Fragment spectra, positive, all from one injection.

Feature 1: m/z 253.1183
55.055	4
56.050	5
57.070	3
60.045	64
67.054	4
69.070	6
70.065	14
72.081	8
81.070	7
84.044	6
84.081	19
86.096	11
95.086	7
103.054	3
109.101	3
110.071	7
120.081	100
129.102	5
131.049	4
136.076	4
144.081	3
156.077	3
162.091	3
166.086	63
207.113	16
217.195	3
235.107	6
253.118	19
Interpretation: Level 3: C12H16N2O4 | [M+H]+ | Ser-phe or isomer | NC(CO)C(=O)NC(Cc1ccccc1)C(=O)O. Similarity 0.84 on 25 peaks. Retention time: 1.1 min.
Assigned peaks: 56.050: C3H6N+ (C9H11NO4 lost) | 57.070: C4H9+ (C8H8N2O4 lost) | 60.045: C2H6NO+ (C10H11NO3 lost) | 69.070: C5H9+ (C7H8N2O4 lost) | 70.065: C4H8N+ (C8H9NO4 lost) | 72.081: C4H10N+ (C8H7NO4 lost) | 81.070: C6H9+ (C6H8N2O4 lost) | 84.044: C4H6NO+ (C8H11NO3 lost) | 84.081: C5H10N+ (C7H7NO4 lost) | 86.096: C5H12N+ (C7H5NO4 lost) | 95.086: C7H11+ (C5H6N2O4 lost) | 120.081: C8H10N+ (C4H7NO4 lost) | 129.102: C6H13N2O+ (C6H4O3 lost) | 131.049: C9H7O+ (C3H10N2O3 lost) | 136.076: C8H10NO+ (C4H7NO3 lost) | 144.081: C10H10N+ (C2H7NO4 lost) | 162.091: C10H12NO+ (C2H5NO3 lost) | 166.086: C9H12NO2+ (C3H5NO2 lost) | 207.113: C11H15N2O2+ (CH2O2 lost) | 235.107: C12H15N2O3+ (H2O lost) | 253.118: C12H17N2O4+ (precursor)

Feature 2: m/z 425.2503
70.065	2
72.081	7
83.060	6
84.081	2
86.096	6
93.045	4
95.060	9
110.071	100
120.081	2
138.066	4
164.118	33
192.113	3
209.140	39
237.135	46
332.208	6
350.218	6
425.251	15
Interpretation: Likely formula C19H32N6O5 ([M+H]+, ion C19H33N6O5+). (p = 1.00). Retention time: 1.1 min.
Structure candidates for C19H32N6O5 [M+H]+, most likely first: CC(C)CC(NC(=O)C(NC(=O)C(N)Cc1cnc[nH]1)C(C)C)C(=O)NCC(=O)O (in silico) 0.14 | CCC(C)C(NC(=O)C(NC(=O)C(N)Cc1cnc[nH]1)C(C)C)C(=O)NCC(=O)O (in silico) 0.05 | none of these 0.81
Assigned peaks: 72.081: C4H10N+ | 83.060: C4H7N2+ | 86.096: C5H12N+ | 93.045: C5H5N2+ | 95.060: C5H7N2+ | 110.071: C5H8N3+ | 138.066: C6H8N3O+ | 164.118: C9H14N3+ | 209.140: C10H17N4O+ | 237.135: C11H17N4O2+ (C8H16N2O3 lost) | 332.208: C17H26N5O2+ (C2H7NO3 lost) | 350.218: C17H28N5O3+ (C2H5NO2 lost) | 425.251: C19H33N6O5+ (precursor)

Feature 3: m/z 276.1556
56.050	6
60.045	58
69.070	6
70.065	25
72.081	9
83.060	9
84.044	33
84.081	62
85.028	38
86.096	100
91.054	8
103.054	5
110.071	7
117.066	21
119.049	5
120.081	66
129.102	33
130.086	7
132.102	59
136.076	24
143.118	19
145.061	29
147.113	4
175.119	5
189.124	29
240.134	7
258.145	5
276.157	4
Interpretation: Likely formula C11H21N3O5 ([M+H]+, ion C11H22N3O5+). (p = 0.99). Retention time: 1.2 min.
Structure candidates for C11H21N3O5 [M+H]+, most likely first: Ser-Gly-Ile, CCC(C)C(NC(=O)CNC(=O)C(N)CO)C(=O)O 0.16 | none of these 0.84
Assigned peaks: 56.050: C3H6N+ | 60.045: C2H6NO+ | 69.070: C5H9+ | 70.065: C4H8N+ | 72.081: C4H10N+ | 83.060: C4H7N2+ (C7H15NO5 lost) | 84.044: C4H6NO+ (C7H16N2O4 lost) | 84.081: C5H10N+ (C6H12N2O5 lost) | 85.028: C4H5O2+ (C7H17N3O3 lost) | 86.096: C5H12N+ (C6H10N2O5 lost) | 91.054: C7H7+ (C4H15N3O5 lost) | 103.054: C8H7+ (C3H15N3O5 lost) | 110.071: C5H8N3+ (C6H14O5 lost) | 117.066: C4H9N2O2+ (C7H13NO3 lost) | 119.049: C8H7O+ (C3H15N3O4 lost) | 120.081: C8H10N+ (C3H12N2O5 lost) | 129.102: C6H13N2O+ (C5H9NO4 lost) | 130.086: C6H12NO2+ (C5H10N2O3 lost) | 132.102: C6H14NO2+ (C5H8N2O3 lost) | 136.076: C8H10NO+ (C3H12N2O4 lost) | 143.118: C7H15N2O+ (C4H7NO4 lost) | 145.061: C5H9N2O3+ (C6H13NO2 lost) | 147.113: C6H15N2O2+ (C5H7NO3 lost) | 189.124: C8H17N2O3+ (C3H5NO2 lost) | 240.134: C11H18N3O3+ (2 H2O lost) | 258.145: C11H20N3O4+ (H2O lost) | 276.157: C11H22N3O5+ (precursor)

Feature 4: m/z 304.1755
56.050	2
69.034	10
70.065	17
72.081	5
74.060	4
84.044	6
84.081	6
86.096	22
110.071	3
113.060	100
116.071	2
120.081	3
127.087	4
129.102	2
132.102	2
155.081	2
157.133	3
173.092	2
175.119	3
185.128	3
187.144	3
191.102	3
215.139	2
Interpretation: Composition C14H26NO6+; not identified further. (p = 0.97). Retention time: 1.1 min.
Assigned peaks: 69.034: C4H5O+ | 113.060: C6H9O2+ (C8H17NO4 lost)

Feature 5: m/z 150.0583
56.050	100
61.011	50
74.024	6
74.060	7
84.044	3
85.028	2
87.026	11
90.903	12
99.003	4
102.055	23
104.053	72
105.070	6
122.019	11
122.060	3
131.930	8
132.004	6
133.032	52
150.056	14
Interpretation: C5H11NO2S, seen as [M+H]+. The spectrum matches Methionine, CSCCC(N)C(=O)O (MSI level 2). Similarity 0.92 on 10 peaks. Retention time: 1.1 min.
Assigned peaks: 56.050: C3H6N+ (C2H6O2S lost) | 61.011: C2H5S+ (C3H7NO2 lost) | 74.024: C2H4NO2+ (C3H8S lost) | 74.060: C3H8NO+ (C2H4OS lost) | 84.044: C4H6NO+ (CH6OS lost) | 85.028: C4H5O2+ (CH7NS lost) | 87.026: C4H7S+ (CH5NO2 lost) | 102.055: C4H8NO2+ (CH4S lost) | 104.053: C4H10NS+ (CH2O2 lost) | 133.032: C5H9O2S+ (NH3 lost)

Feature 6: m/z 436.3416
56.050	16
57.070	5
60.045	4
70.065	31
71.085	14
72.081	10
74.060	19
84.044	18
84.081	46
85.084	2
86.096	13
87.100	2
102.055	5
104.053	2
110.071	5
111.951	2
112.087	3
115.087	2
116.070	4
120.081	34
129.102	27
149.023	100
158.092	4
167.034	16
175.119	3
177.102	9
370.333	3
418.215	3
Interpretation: Composition C26H46NO4+; not identified further. (p = 0.99). Retention time: 1.1 min.
Assigned peaks: 57.070: C4H9+ | 71.085: C5H11+ | 149.023: C8H5O3+ | 167.034: C8H7O4+

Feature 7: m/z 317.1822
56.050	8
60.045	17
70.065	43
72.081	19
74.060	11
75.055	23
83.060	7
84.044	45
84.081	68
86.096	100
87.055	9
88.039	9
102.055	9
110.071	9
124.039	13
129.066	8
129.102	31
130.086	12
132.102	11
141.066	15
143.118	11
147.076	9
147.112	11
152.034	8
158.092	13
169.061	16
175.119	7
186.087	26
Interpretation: Likely formula C13H24N4O5 ([M+H]+, ion C13H25N4O5+). (p = 0.99). Retention time: 1.1 min.
Structure candidates for C13H24N4O5 [M+H]+, most likely first: Gln-Gly-Ile, CCC(C)C(NC(=O)CNC(=O)C(N)CCC(N)=O)C(=O)O 0.09 | Gln-Gly-Leu, CC(C)CC(NC(=O)CNC(=O)C(N)CCC(N)=O)C(=O)O 0.05 | none of these 0.86
Assigned peaks: 56.050: C3H6N+ | 60.045: C2H6NO+ | 70.065: C4H8N+ | 72.081: C4H10N+ | 74.060: C3H8NO+ | 75.055: C2H7N2O+ | 83.060: C4H7N2+ | 84.044: C4H6NO+ | 84.081: C5H10N+ | 86.096: C5H12N+ | 87.055: C3H7N2O+ | 88.039: C3H6NO2+ | 102.055: C4H8NO2+ | 110.071: C5H8N3+ | 124.039: C6H6NO2+ (C7H19N3O3 lost) | 129.066: C5H9N2O2+ (C8H16N2O3 lost) | 129.102: C6H13N2O+ (C7H12N2O4 lost) | 130.086: C6H12NO2+ (C7H13N3O3 lost) | 132.102: C6H14NO2+ (C7H11N3O3 lost) | 141.066: C6H9N2O2+ (C7H16N2O3 lost) | 143.118: C7H15N2O+ (C6H10N2O4 lost) | 147.076: C5H11N2O3+ (C8H14N2O2 lost) | 147.112: C6H15N2O2+ (C7H10N2O3 lost) | 152.034: C7H6NO3+ (C6H19N3O2 lost) | 158.092: C6H12N3O2+ (C7H13NO3 lost) | 169.061: C7H9N2O3+ (C6H16N2O2 lost) | 175.119: C6H15N4O2+ (C7H10O3 lost) | 186.087: C7H12N3O3+ (C6H13NO2 lost)

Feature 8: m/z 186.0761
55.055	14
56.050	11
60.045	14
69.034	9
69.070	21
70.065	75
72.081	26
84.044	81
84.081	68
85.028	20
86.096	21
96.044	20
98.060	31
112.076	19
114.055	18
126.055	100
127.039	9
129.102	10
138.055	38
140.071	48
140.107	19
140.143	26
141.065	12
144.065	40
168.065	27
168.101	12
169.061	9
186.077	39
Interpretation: Composition C8H12NO4+; not identified further. (p = 1.00). Retention time: 1.2 min.
Structure candidates, most likely first: N2-Acetyl-aminoadipate, CC(=O)NC(CCCC(=O)O)C(=O)O as [M+H-H2O]+ 0.06 | 2-Acetamidoglucal, CC(=O)NC1=COC(CO)C(O)C1O as [M+H-H2O]+ 0.04 | CC(=O)NC1C2OCC(O2)C(O)C1O as [M+H-H2O]+ 0.04 | N-(3,8,9-trioxatricyclo[4.2.1.02,4]nonan-5-yl)acetamide, CC(=O)NC1C2COC(O2)C2OC12 as [M+H]+ 0.03 | none of these 0.83
Assigned peaks: 55.055: C4H7+ (C4H5NO4 lost) | 56.050: C3H6N+ (C5H6O4 lost) | 60.045: C2H6NO+ (C6H6O3 lost) | 69.034: C4H5O+ (C4H7NO3 lost) | 69.070: C5H9+ (C3H3NO4 lost) | 70.065: C4H8N+ (C4H4O4 lost) | 72.081: C4H10N+ (C4H2O4 lost) | 84.044: C4H6NO+ (C4H6O3 lost) | 84.081: C5H10N+ (C3H2O4 lost) | 85.028: C4H5O2+ (C4H7NO2 lost) | 86.096: C5H12N+ (C3O4 lost) | 96.044: C5H6NO+ (C3H6O3 lost) | 98.060: C5H8NO+ (C3H4O3 lost) | 112.076: C6H10NO+ (C2H2O3 lost) | 114.055: C5H8NO2+ (C3H4O2 lost) | 126.055: C6H8NO2+ (C2H4O2 lost) | 127.039: C6H7O3+ (C2H5NO lost) | 138.055: C7H8NO2+ (CH4O2 lost) | 140.071: C7H10NO2+ (CH2O2 lost) | 144.065: C6H10NO3+ (C2H2O lost) | 168.065: C8H10NO3+ (H2O lost) | 186.077: C8H12NO4+ (precursor)

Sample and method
Organism or sample type: Mus musculus
Acquired on: Q Exactive
Sample: material: large intestine tissue; setting: 5 cm from anus; method: reverse phase C8, positive ESI, Q Exactive Plus, ddMS2; health: Chagas disease; time: 89 days post infection; treatment: Trypanosoma cruzi infection
Study: Mice GIMap Large-Intestine Positive
MassIVE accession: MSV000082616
